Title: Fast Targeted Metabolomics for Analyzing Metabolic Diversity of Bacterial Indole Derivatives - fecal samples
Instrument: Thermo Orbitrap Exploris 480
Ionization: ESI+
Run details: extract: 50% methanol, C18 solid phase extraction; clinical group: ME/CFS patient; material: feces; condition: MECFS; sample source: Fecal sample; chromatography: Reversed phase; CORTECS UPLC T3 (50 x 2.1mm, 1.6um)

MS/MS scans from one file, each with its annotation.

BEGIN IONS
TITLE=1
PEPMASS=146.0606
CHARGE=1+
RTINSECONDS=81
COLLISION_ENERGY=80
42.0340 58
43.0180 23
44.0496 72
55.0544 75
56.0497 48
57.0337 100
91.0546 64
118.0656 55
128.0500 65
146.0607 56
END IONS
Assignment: The ion is C9H8NO+.

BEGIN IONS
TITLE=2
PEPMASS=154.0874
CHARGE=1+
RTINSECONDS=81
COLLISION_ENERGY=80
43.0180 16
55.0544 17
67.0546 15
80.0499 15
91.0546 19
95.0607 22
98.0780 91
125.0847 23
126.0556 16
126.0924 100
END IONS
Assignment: The ion is C8H12NO2+.

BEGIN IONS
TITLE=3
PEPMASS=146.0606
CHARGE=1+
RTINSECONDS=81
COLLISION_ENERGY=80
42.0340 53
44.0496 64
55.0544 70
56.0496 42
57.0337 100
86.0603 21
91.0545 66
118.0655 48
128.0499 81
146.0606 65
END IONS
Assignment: The ion is C9H8NO+.

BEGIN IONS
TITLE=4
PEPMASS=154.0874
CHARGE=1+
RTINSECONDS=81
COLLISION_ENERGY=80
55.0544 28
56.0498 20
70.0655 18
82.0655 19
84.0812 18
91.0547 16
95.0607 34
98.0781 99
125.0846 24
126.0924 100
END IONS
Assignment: The ion is C8H12NO2+.

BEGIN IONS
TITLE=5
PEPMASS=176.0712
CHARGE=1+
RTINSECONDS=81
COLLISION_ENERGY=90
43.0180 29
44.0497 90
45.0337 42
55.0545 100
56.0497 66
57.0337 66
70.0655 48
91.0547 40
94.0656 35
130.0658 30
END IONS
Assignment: The ion is C10H10NO2+.

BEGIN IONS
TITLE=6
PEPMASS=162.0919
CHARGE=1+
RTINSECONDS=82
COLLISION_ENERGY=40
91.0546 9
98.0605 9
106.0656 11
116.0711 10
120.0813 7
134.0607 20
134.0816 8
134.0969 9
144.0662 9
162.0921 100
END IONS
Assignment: The ion is C10H12NO+.

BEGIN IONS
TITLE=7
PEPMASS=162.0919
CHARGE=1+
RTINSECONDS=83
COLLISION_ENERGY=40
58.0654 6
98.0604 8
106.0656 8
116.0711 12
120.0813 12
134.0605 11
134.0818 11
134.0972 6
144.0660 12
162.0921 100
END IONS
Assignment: The ion is C10H12NO+.

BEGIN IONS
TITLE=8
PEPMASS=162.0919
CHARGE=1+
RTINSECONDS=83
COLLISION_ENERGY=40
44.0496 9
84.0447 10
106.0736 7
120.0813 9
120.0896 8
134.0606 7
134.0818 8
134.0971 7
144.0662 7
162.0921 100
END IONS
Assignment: The ion is C10H12NO+.

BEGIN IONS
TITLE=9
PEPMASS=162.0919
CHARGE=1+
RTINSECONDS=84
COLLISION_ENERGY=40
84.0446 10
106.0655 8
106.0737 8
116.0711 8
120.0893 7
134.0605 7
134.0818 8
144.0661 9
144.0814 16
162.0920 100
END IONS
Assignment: The ion is C10H12NO+.

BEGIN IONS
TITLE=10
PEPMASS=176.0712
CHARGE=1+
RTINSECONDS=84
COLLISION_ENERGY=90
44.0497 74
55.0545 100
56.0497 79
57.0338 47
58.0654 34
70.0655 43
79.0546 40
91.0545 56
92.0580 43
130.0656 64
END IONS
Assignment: The ion is C10H10NO2+.

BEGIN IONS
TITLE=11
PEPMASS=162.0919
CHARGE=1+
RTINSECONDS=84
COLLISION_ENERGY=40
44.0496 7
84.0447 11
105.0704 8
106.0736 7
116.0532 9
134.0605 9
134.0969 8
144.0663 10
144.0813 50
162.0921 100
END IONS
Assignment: The ion is C10H12NO+.

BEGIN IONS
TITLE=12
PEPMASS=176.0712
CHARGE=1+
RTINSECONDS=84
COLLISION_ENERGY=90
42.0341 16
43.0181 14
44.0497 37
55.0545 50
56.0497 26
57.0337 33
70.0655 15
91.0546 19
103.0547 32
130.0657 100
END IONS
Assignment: C10H10NO2+; most likely C10H9NO2 as [M+H]+. No structure assigned.
